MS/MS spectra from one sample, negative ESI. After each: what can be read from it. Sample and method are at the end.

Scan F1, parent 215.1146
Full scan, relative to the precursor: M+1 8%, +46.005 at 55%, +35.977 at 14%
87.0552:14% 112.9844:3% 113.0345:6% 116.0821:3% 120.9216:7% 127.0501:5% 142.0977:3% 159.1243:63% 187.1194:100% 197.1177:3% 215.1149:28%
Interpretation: Ion C8H15N4O3-, likely [M-H]- of C8H16N4O3; structure open. Confidence 0.91. Retention 13.2 min. Collision energy 30.
Peak formulas, by exact mass: 215.1149 = C8H15N4O3- (precursor) | 187.1194 = C7H15N4O2- | 159.1243 = C6H15N4O- | 113.0345 = C4H5N2O2-
Possible structures for C8H16N4O3 [M-H]- (probability): NCCN(C=O)CC(=O)NCCNC=O (in silico): 5% | O=CNCCNCC(=O)NCCNC=O (in silico): 5% | something else: 90%

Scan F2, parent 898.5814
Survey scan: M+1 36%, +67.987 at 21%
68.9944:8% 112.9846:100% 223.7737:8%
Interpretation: Composition C46H86NNaO12P-; not identified further. Another ion of the same compound would help confirm this. Confidence 0.98. Retention 14.6 min. Collision energy 30.
Peak formulas, by exact mass: 112.9846 = C2H2NaO4-

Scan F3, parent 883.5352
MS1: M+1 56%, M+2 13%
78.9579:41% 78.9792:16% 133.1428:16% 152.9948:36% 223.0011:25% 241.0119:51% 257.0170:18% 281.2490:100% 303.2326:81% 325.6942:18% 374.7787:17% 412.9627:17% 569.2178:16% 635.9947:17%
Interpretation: Fragments are those of a phosphatidylinositol. Mass fits PI 18:1_20:4, C47H81O13P, as [M-H]-. Double-bond positions are not determined. Retention 11.5 min. Collision energy 30.
Peak formulas, by exact mass: 303.2326 = C20H31O2- | 281.2490 = C18H33O2- | 241.0119 = C6H10O8P- | 223.0011 = C6H8O7P- | 152.9948 = C3H6O5P-

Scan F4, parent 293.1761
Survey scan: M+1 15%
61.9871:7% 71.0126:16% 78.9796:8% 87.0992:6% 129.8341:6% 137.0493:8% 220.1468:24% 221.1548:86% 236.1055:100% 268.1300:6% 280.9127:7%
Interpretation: Ion C17H25O4-, likely [M-H]- of C17H26O4; structure open. Confidence 0.97. Retention 12.4 min. Collision energy 30.
Peak formulas, by exact mass: 236.1055 = C13H16O4-• | 221.1548 = C14H21O2- | 220.1468 = C14H20O2-•
Possible structures for C17H26O4 [M-H]- (probability): CC(C)(C)C1=CC(O)(CCC(=O)O)C=C(C(C)(C)C)C1=O: 18% | CCOC(=O)C1=CC(O)(C(C)(C)C)C(=O)C(C(C)(C)C)=C1: 4% | (3,5-ditert-butyl-4-hydroxyphenyl) 3-hydroxypropanoate, CC(C)(C)c1cc(OC(=O)CCO)cc(C(C)(C)C)c1O: 4% | something else: 74%

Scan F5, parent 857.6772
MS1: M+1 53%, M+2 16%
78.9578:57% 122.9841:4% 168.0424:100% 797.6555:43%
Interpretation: Level 3: SM 42:2;O2 | C47H93N2O6P | [M+HCOO]-. Sum composition; the individual chains are not resolved. Retention 17.0 min. Collision energy 30.
Peak formulas, by exact mass: 797.6555 = C46H90N2O6P- | 168.0424 = C4H11NO4P-

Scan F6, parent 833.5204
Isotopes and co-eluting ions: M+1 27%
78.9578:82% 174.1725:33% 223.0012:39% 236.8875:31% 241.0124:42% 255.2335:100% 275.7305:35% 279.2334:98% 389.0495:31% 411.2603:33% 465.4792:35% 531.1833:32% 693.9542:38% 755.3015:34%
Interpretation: Head-group and chain ions give phosphatidylinositol: PI 16:0_18:2, C43H79O13P, [M-H]-. Chain lengths come from the fragments; sn-positions and double-bond positions are open. Retention 11.6 min. Collision energy 30.
Peak formulas, by exact mass: 411.2603 = C19H39O9- | 279.2334 = C18H31O2- | 255.2335 = C16H31O2- | 241.0124 = C6H10O8P- | 223.0012 = C6H8O7P-

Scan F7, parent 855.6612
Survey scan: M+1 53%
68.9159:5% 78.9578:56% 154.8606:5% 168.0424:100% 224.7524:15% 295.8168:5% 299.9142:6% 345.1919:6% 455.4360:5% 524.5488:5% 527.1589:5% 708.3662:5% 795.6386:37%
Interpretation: Level 3: SM 42:3;O2 | C47H91N2O6P | [M+HCOO]-. Sum composition; the individual chains are not resolved. Retention 15.9 min. Collision energy 30.
Peak formulas, by exact mass: 795.6386 = C46H88N2O6P- | 168.0424 = C4H11NO4P-

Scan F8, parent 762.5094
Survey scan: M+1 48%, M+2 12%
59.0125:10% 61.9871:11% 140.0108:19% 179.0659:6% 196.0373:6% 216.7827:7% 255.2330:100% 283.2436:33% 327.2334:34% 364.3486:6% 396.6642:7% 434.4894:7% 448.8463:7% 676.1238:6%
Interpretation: [M-H]- of PE 16:0_22:6, C43H74NO8P (rule-based lipid annotation). Retention 12.5 min. Collision energy 30.
Peak formulas, by exact mass: 327.2334 = C22H31O2- | 283.2436 = C21H31- | 255.2330 = C16H31O2- | 196.0373 = C5H11NO5P- | 140.0108 = C2H7NO4P-

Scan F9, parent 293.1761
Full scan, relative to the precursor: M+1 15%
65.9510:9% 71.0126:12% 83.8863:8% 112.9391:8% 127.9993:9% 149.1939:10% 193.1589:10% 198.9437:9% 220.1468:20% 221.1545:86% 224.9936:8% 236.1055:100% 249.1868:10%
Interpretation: Ion C17H25O4-, likely [M-H]- of C17H26O4; structure open. Confidence 0.96. Retention 12.8 min. Collision energy 30.
Peak formulas, by exact mass: 236.1055 = C13H16O4-• | 221.1545 = C14H21O2- | 220.1468 = C14H20O2-• | 193.1589 = C13H21O-
Possible structures for C17H26O4 [M-H]- (probability): CC(C)(C)C1=CC(O)(CCC(=O)O)C=C(C(C)(C)C)C1=O: 18% | CCOC(=O)C1=CC(O)(C(C)(C)C)C(=O)C(C(C)(C)C)=C1: 4% | (3,5-ditert-butyl-4-hydroxyphenyl) 3-hydroxypropanoate, CC(C)(C)c1cc(OC(=O)CCO)cc(C(C)(C)C)c1O: 4% | something else: 74%

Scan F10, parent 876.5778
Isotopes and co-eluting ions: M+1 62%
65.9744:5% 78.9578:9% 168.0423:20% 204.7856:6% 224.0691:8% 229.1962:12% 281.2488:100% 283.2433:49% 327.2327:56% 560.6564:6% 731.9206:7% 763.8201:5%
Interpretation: Ion C49H83NO10P-, likely [M+HCOO]- of C48H82NO8P; structure open. Class: Glycerophospholipids. Confidence 0.94. Retention 12.2 min. Collision energy 30.
Peak formulas, by exact mass: 327.2327 = C22H31O2- | 283.2433 = C21H31- | 281.2488 = C18H33O2- | 229.1962 = C17H25- | 224.0691 = C7H15NO5P- | 168.0423 = C4H11NO4P-

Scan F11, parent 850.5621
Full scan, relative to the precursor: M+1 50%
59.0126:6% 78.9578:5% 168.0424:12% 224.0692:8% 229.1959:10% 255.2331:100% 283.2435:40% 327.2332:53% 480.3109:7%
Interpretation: Lipid PC 38:6 (C46H80NO8P, [M+HCOO]-); chains and positions are not fixed. Confidence 0.90. Retention 12.1 min. Collision energy 30.
Peak formulas, by exact mass: 327.2332 = C22H31O2- | 283.2435 = C21H31- | 255.2331 = C16H31O2- | 229.1959 = C17H25- | 224.0692 = C7H15NO5P- | 168.0424 = C4H11NO4P-

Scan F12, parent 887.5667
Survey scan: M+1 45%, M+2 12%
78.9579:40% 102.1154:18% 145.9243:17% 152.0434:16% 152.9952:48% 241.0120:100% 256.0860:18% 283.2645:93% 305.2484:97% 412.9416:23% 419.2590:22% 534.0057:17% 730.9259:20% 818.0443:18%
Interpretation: phosphatidylinositol; PI 18:0_20:3; C47H85O13P; [M-H]-. Double-bond positions are not determined. Retention 13.8 min. Collision energy 30.
Peak formulas, by exact mass: 419.2590 = C28H35O3- | 305.2484 = C20H33O2- | 283.2645 = C18H35O2- | 256.0860 = C12H17O4P-• | 241.0120 = C6H10O8P- | 152.9952 = C3H6O5P- | 78.9579 = O3P-

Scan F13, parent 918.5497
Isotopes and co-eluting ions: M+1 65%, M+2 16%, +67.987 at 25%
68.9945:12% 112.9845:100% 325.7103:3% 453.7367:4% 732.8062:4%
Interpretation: Composition C48H82NNaO12P-; not identified further. Another ion of the same compound would help confirm this. Confidence 0.93. Retention 12.2 min. Collision energy 30.
Peak formulas, by exact mass: 112.9845 = C2H2NaO4-

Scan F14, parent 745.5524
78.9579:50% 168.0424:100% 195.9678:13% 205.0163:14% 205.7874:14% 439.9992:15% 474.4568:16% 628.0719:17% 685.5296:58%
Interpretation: Ion C40H78N2O8P-, likely [M+HCOO]- of C39H77N2O6P; structure open. Class: Sphingolipids. Confidence 0.94. Retention 10.6 min. Collision energy 30.
Peak formulas, by exact mass: 685.5296 = C38H74N2O6P- | 168.0424 = C4H11NO4P-

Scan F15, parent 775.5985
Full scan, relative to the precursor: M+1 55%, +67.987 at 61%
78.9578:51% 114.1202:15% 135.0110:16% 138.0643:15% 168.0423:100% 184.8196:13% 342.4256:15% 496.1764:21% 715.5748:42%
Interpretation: sphingomyelin; SM 36:1;O2; C41H83N2O6P; [M+HCOO]-. Sum composition; the individual chains are not resolved. Retention 14.0 min. Collision energy 30.
Peak formulas, by exact mass: 715.5748 = C40H80N2O6P- | 168.0423 = C4H11NO4P-

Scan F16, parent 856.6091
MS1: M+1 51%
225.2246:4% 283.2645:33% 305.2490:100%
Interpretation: Ion C47H87NO10P-, likely [M+HCOO]- of C46H86NO8P; structure open. Class: Glycerophospholipids. Confidence 0.97. Retention 15.0 min. Collision energy 30.
Peak formulas, by exact mass: 305.2490 = C20H33O2- | 283.2645 = C18H35O2-

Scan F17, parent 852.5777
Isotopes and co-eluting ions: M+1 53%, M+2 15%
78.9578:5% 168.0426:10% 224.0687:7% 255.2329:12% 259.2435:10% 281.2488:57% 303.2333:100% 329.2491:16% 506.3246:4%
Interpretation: Lipid PC 38:5 (C46H82NO8P, [M+HCOO]-); chains and positions are not fixed. Confidence 0.97. Retention 12.7 min. Collision energy 30.
Peak formulas, by exact mass: 506.3246 = C25H49NO7P- | 329.2491 = C22H33O2- | 303.2333 = C20H31O2- | 281.2488 = C18H33O2- | 259.2435 = C19H31- | 255.2329 = C16H31O2- | 224.0687 = C7H15NO5P- | 168.0426 = C4H11NO4P-

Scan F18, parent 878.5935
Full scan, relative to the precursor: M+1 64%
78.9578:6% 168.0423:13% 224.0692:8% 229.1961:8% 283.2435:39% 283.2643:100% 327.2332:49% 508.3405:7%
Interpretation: Ion C49H85NO10P-, likely [M+HCOO]- of C48H84NO8P; structure open. Confidence 0.95. Retention 13.9 min. Collision energy 30.
Peak formulas, by exact mass: 327.2332 = C22H31O2- | 283.2643 = C18H35O2- | 283.2435 = C21H31- | 229.1961 = C17H25- | 224.0692 = C7H15NO5P- | 168.0423 = C4H11NO4P-

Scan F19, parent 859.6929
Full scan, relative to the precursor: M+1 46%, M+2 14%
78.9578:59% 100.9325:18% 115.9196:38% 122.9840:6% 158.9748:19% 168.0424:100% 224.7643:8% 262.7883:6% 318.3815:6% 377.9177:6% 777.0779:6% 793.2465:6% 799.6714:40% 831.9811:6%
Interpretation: Lipid: SM 42:1;O2 (C47H95N2O6P, [M+HCOO]-). Sum composition; the individual chains are not resolved. Retention 18.4 min. Collision energy 30.
Peak formulas, by exact mass: 799.6714 = C46H92N2O6P- | 168.0424 = C4H11NO4P-

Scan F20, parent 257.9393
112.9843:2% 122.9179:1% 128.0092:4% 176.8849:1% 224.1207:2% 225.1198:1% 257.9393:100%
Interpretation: No annotation. Retention 14.9 min. Collision energy 30.

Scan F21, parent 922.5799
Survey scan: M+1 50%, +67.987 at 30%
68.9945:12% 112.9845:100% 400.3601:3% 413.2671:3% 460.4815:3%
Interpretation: Composition C48H86NNaO12P-; not identified further. Another ion of the same compound would help confirm this. Confidence 0.98. Retention 14.4 min. Collision energy 30.
Peak formulas, by exact mass: 112.9845 = C2H2NaO4-

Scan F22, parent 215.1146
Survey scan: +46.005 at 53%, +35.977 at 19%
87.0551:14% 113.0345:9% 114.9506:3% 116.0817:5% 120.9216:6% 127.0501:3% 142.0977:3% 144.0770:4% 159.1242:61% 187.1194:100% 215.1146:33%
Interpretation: Ion C8H15N4O3-, likely [M-H]- of C8H16N4O3; structure open. Confidence 0.91. Retention 12.8 min. Collision energy 30.
Peak formulas, by exact mass: 215.1146 = C8H15N4O3- (precursor) | 187.1194 = C7H15N4O2- | 159.1242 = C6H15N4O- | 144.0770 = C5H10N3O2- | 113.0345 = C4H5N2O2-
Possible structures for C8H16N4O3 [M-H]- (probability): NCCN(C=O)CC(=O)NCCNC=O (in silico): 5% | O=CNCCNCC(=O)NCCNC=O (in silico): 5% | something else: 90%

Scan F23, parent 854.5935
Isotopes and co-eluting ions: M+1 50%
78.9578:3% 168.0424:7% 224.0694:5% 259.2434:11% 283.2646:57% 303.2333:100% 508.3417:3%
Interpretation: Lipid PC 38:4 (C46H84NO8P, [M+HCOO]-); chains and positions are not fixed. Confidence 0.98. Retention 14.4 min. Collision energy 30.
Peak formulas, by exact mass: 303.2333 = C20H31O2- | 283.2646 = C18H35O2- | 259.2434 = C19H31- | 224.0694 = C7H15NO5P- | 168.0424 = C4H11NO4P-

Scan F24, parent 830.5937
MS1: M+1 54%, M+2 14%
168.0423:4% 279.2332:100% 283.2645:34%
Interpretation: Ion C45H85NO10P-, likely [M+HCOO]- of C44H84NO8P; structure open. Confidence 0.97. Retention 14.6 min. Collision energy 30.
Peak formulas, by exact mass: 283.2645 = C18H35O2- | 279.2332 = C18H31O2- | 168.0423 = C4H11NO4P-

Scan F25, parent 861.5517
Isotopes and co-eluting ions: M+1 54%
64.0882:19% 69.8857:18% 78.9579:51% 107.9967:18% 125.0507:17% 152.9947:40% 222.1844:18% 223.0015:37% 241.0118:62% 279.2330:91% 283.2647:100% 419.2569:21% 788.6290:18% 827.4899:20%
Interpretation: Head-group and chain ions give phosphatidylinositol: PI 18:0_18:2, C45H83O13P, [M-H]-. Retention 13.4 min. Collision energy 30.
Peak formulas, by exact mass: 283.2647 = C18H35O2- | 279.2330 = C18H31O2- | 241.0118 = C6H10O8P- | 223.0015 = C6H8O7P- | 152.9947 = C3H6O5P-

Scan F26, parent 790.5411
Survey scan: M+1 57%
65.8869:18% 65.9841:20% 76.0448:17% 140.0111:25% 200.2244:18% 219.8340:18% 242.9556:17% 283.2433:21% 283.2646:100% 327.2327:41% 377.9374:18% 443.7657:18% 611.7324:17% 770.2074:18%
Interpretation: Lipid: PE 18:0_22:6 (C45H78NO8P, [M-H]-). Double-bond positions are not determined. Retention 14.3 min. Collision energy 30.
Peak formulas, by exact mass: 327.2327 = C22H31O2- | 283.2646 = C18H35O2- | 283.2433 = C21H31- | 140.0111 = C2H7NO4P-

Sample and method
Mass spectrometer: Thermo Q Exactive HF-X Orbitrap
Run type: pooled QC
Method: reversed phase C30, polarity switching
This injection: sec fraction: QC Pool; material: Blood (plasma); sample source: Plasma VLDL Fraction
Title: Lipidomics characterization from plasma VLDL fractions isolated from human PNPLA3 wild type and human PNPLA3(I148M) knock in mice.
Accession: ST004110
